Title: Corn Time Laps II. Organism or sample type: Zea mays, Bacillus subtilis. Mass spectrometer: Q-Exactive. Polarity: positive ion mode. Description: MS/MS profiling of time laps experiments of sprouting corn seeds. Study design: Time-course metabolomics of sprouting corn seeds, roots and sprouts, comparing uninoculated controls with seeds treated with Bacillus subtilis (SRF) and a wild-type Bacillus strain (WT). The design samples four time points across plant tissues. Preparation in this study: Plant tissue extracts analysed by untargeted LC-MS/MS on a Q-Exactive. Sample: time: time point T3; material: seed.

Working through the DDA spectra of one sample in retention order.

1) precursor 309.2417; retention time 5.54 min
Mz = 79.0544; relInt = 19; annotation = C6H7+ / Mz = 81.0337; relInt = 6; annotation = C5H5O+ / Mz = 81.0701; relInt = 31; annotation = C6H9+ / Mz = 83.0493; relInt = 6; annotation = C5H7O+ / Mz = 83.0857; relInt = 8; annotation = C6H11+ / Mz = 91.0542; relInt = 12; annotation = C7H7+ / Mz = 93.0699; relInt = 38; annotation = C7H9+ / Mz = 95.0492; relInt = 10; annotation = C6H7O+ / Mz = 95.0855; relInt = 23; annotation = C7H11+ / Mz = 97.0648; relInt = 6; annotation = C6H9O+ / Mz = 99.0805; relInt = 38; annotation = C6H11O+ / Mz = 105.0699; relInt = 13; annotation = C8H9+ / Mz = 107.0855; relInt = 27; annotation = C8H11+ / Mz = 109.1012; relInt = 12; annotation = C8H13+ / Mz = 119.0856; relInt = 12; annotation = C9H11+ / Mz = 121.1012; relInt = 30; annotation = C9H13+ / Mz = 133.1012; relInt = 14; annotation = C10H13+ / Mz = 135.1168; relInt = 38; annotation = C10H15+ / Mz = 145.1013; relInt = 6; annotation = C11H13+ / Mz = 147.1169; relInt = 9; annotation = C11H15+ / Mz = 149.1326; relInt = 13; annotation = C11H17+ / Mz = 151.1118; relInt = 25; annotation = C10H15O+ / Mz = 161.1325; relInt = 17; annotation = C12H17+ / Mz = 163.1119; relInt = 7; annotation = C11H15O+ / Mz = 179.1431; relInt = 100; annotation = C12H19O+ / Mz = 259.2057; relInt = 7; annotation = C18H27O+ (CH6O2 lost) / Mz = 277.2159; relInt = 67; annotation = C18H29O2+ (CH4O lost) / Mz = 309.2422; relInt = 6; annotation = C19H33O3+ (precursor)
Assignment: Composition C19H33O3+; not identified further. Likely class: Fatty Acyls. Confidence 1.00.

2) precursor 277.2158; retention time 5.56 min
Mz = 79.0544; relInt = 41; annotation = C6H7+ / Mz = 81.0337; relInt = 21; annotation = C5H5O+ / Mz = 81.0700; relInt = 45; annotation = C6H9+ / Mz = 83.0493; relInt = 8; annotation = C5H7O+ / Mz = 83.0856; relInt = 11; annotation = C6H11+ / Mz = 91.0543; relInt = 24; annotation = C7H7+ / Mz = 93.0699; relInt = 66; annotation = C7H9+ / Mz = 95.0492; relInt = 32; annotation = C6H7O+ / Mz = 95.0856; relInt = 28; annotation = C7H11+ / Mz = 105.0700; relInt = 24; annotation = C8H9+ / Mz = 107.0855; relInt = 43; annotation = C8H11+ / Mz = 109.0647; relInt = 9; annotation = C7H9O+ / Mz = 109.1013; relInt = 18; annotation = C8H13+ / Mz = 119.0855; relInt = 20; annotation = C9H11+ / Mz = 121.1012; relInt = 30; annotation = C9H13+ / Mz = 133.1012; relInt = 24; annotation = C10H13+ / Mz = 135.1168; relInt = 31; annotation = C10H15+ / Mz = 147.1169; relInt = 21; annotation = C11H15+ / Mz = 149.1326; relInt = 21; annotation = C11H17+ / Mz = 151.1118; relInt = 35; annotation = C10H15O+ / Mz = 161.1326; relInt = 19; annotation = C12H17+ / Mz = 163.1487; relInt = 8; annotation = C12H19+ / Mz = 165.1273; relInt = 14; annotation = C11H17O+ / Mz = 171.1168; relInt = 8 / Mz = 179.1429; relInt = 12; annotation = C12H19O+ (C6H10O lost) / Mz = 231.2108; relInt = 9; annotation = C17H27+ (CH2O2 lost) / Mz = 259.2054; relInt = 8; annotation = C18H27O+ (H2O lost) / Mz = 277.2159; relInt = 100; annotation = C18H29O2+ (precursor)
Assignment: Composition C18H29O2+; not identified further. Confidence 1.00.

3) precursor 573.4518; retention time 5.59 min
Mz = 79.0544; relInt = 51 / Mz = 81.0700; relInt = 96; annotation = C6H9+ / Mz = 83.0857; relInt = 30; annotation = C6H11+ / Mz = 91.0543; relInt = 37; annotation = C7H7+ / Mz = 93.0699; relInt = 84; annotation = C7H9+ / Mz = 95.0855; relInt = 83; annotation = C7H11+ / Mz = 97.1012; relInt = 26; annotation = C7H13+ / Mz = 105.0699; relInt = 42; annotation = C8H9+ / Mz = 107.0856; relInt = 60; annotation = C8H11+ / Mz = 109.1012; relInt = 54; annotation = C8H13+ / Mz = 119.0856; relInt = 43; annotation = C9H11+ / Mz = 121.1012; relInt = 59; annotation = C9H13+ / Mz = 125.0962; relInt = 23; annotation = C8H13O+ / Mz = 131.0856; relInt = 32 / Mz = 133.1012; relInt = 49; annotation = C10H13+ / Mz = 135.1169; relInt = 62; annotation = C10H15+ / Mz = 145.1013; relInt = 28; annotation = C11H13+ / Mz = 147.1169; relInt = 38; annotation = C11H15+ / Mz = 149.1326; relInt = 47; annotation = C11H17+ / Mz = 159.1169; relInt = 23; annotation = C12H15+ / Mz = 161.1326; relInt = 43; annotation = C12H17+ / Mz = 163.1482; relInt = 23; annotation = C12H19+ / Mz = 173.1327; relInt = 26; annotation = C13H17+ / Mz = 175.1481; relInt = 22; annotation = C13H19+ / Mz = 243.2106; relInt = 26 / Mz = 261.2211; relInt = 50; annotation = C18H29O+ / Mz = 277.2159; relInt = 100; annotation = C18H29O2+ / Mz = 555.4415; relInt = 36; annotation = C36H59O4+ (H2O lost)
Assignment: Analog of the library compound (CC(=O)OC(C)(C)C1CCC(C)(C2CCC3(C)C2CCC2C4(C)CCC(O)C(C)(C)C4CCC23C)O1); mass difference +70.0419, +C4H6O. That gives C36H60O5 ([M+H]+). The scaffold is a hypothesis.

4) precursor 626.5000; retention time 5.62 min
Mz = 79.0543; relInt = 20; annotation = C6H7+ / Mz = 81.0700; relInt = 98; annotation = C6H9+ / Mz = 83.0856; relInt = 18; annotation = C6H11+ / Mz = 93.0699; relInt = 35; annotation = C7H9+ / Mz = 95.0855; relInt = 87; annotation = C7H11+ / Mz = 107.0855; relInt = 25; annotation = C8H11+ / Mz = 109.1013; relInt = 51; annotation = C8H13+ / Mz = 119.0856; relInt = 15; annotation = C9H11+ / Mz = 121.1012; relInt = 29; annotation = C9H13+ / Mz = 123.1169; relInt = 32; annotation = C9H15+ / Mz = 133.1012; relInt = 23; annotation = C10H13+ / Mz = 135.1167; relInt = 30; annotation = C10H15+ / Mz = 137.1329; relInt = 21; annotation = C10H17+ / Mz = 147.1165; relInt = 18; annotation = C11H15+ / Mz = 149.1325; relInt = 40; annotation = C11H17+ / Mz = 151.1118; relInt = 16; annotation = C10H15O+ / Mz = 159.1172; relInt = 22; annotation = C12H15+ / Mz = 161.1326; relInt = 15; annotation = C12H17+ / Mz = 173.1173; relInt = 23; annotation = C9H17O3+ / Mz = 173.1327; relInt = 18; annotation = C13H17+ / Mz = 177.1273; relInt = 15; annotation = C12H17O+ / Mz = 195.1380; relInt = 48; annotation = C12H19O2+ / Mz = 261.2216; relInt = 21; annotation = C18H29O+ / Mz = 277.2158; relInt = 66; annotation = C18H29O2+ / Mz = 279.2314; relInt = 100; annotation = C18H31O2+ / Mz = 295.2258; relInt = 31; annotation = C18H31O3+ / Mz = 447.3473; relInt = 14 / Mz = 555.4402; relInt = 15; annotation = C36H59O4+ (H9NO3 lost)
Assignment: C36H68NO7+; most likely C36H64O7 as [M+NH4]+. No structure assigned. Likely class: Fatty Acyls. Confidence 0.94.

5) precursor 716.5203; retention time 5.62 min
Mz = 79.0545; relInt = 4; annotation = C6H7+ / Mz = 81.0701; relInt = 22; annotation = C6H9+ / Mz = 83.0857; relInt = 10; annotation = C6H11+ / Mz = 85.1014; relInt = 8; annotation = C6H13+ / Mz = 86.0965; relInt = 34 / Mz = 87.0999; relInt = 3 / Mz = 89.0597; relInt = 6 / Mz = 93.0700; relInt = 4 / Mz = 95.0855; relInt = 23; annotation = C7H11+ / Mz = 97.1013; relInt = 6; annotation = C7H13+ / Mz = 107.0857; relInt = 4 / Mz = 109.1011; relInt = 13; annotation = C8H13+ / Mz = 116.0706; relInt = 10; annotation = C5H10NO2+ / Mz = 120.0808; relInt = 11; annotation = C8H10N+ / Mz = 121.0843; relInt = 4 / Mz = 121.1014; relInt = 4 / Mz = 123.1169; relInt = 7; annotation = C9H15+ / Mz = 133.0858; relInt = 4 / Mz = 133.1014; relInt = 3 / Mz = 239.2369; relInt = 3 / Mz = 263.1383; relInt = 5 / Mz = 263.2376; relInt = 3 / Mz = 306.2785; relInt = 4 / Mz = 435.3582; relInt = 4; annotation = C24H52O4P+ / Mz = 436.3625; relInt = 6 / Mz = 447.3449; relInt = 3 / Mz = 575.5039; relInt = 100; annotation = C37H67O4+ / Mz = 601.5159; relInt = 3
Assignment: PE 34:2, C39H74NO8P, [M+H]+; phosphatidylethanolamine by its class-specific fragments.

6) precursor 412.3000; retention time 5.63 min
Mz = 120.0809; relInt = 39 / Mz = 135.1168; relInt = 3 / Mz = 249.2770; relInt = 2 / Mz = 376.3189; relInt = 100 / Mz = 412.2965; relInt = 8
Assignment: Not annotated.

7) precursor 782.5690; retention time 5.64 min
Mz = 81.0700; relInt = 2 / Mz = 86.0965; relInt = 23; annotation = C5H12N+ / Mz = 95.0855; relInt = 3 / Mz = 124.9998; relInt = 6 / Mz = 146.9818; relInt = 28; annotation = C2H5NaO4P+ / Mz = 184.0734; relInt = 100 / Mz = 577.5189; relInt = 4 / Mz = 599.5011; relInt = 12 / Mz = 723.4944; relInt = 8; annotation = C39H73NaO8P+ (C3H9N lost) / Mz = 782.5666; relInt = 10; annotation = C42H82NNaO8P+ (precursor)
Assignment: Composition C42H82NNaO8P+; not identified further. Confidence 0.95.

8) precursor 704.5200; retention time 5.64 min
Mz = 79.0546; relInt = 3 / Mz = 81.0700; relInt = 18; annotation = C6H9+ / Mz = 83.0856; relInt = 8; annotation = C6H11+ / Mz = 85.1013; relInt = 7; annotation = C6H13+ / Mz = 93.0700; relInt = 4; annotation = C7H9+ / Mz = 95.0855; relInt = 20; annotation = C7H11+ / Mz = 97.1011; relInt = 4; annotation = C7H13+ / Mz = 107.0858; relInt = 3 / Mz = 109.1012; relInt = 11; annotation = C8H13+ / Mz = 112.9998; relInt = 2 / Mz = 121.1012; relInt = 4 / Mz = 123.1170; relInt = 7; annotation = C9H15+ / Mz = 133.1009; relInt = 4 / Mz = 137.1325; relInt = 3 / Mz = 149.1330; relInt = 2 / Mz = 169.0261; relInt = 6; annotation = C4H10O5P+ / Mz = 239.2368; relInt = 3 / Mz = 263.2376; relInt = 3 / Mz = 313.2748; relInt = 2 / Mz = 447.3459; relInt = 2 / Mz = 575.5038; relInt = 100; annotation = C37H67O4+
Assignment: Composition C38H75NO8P+; not identified further. Likely class: Glycerophospholipids. Confidence 1.00.
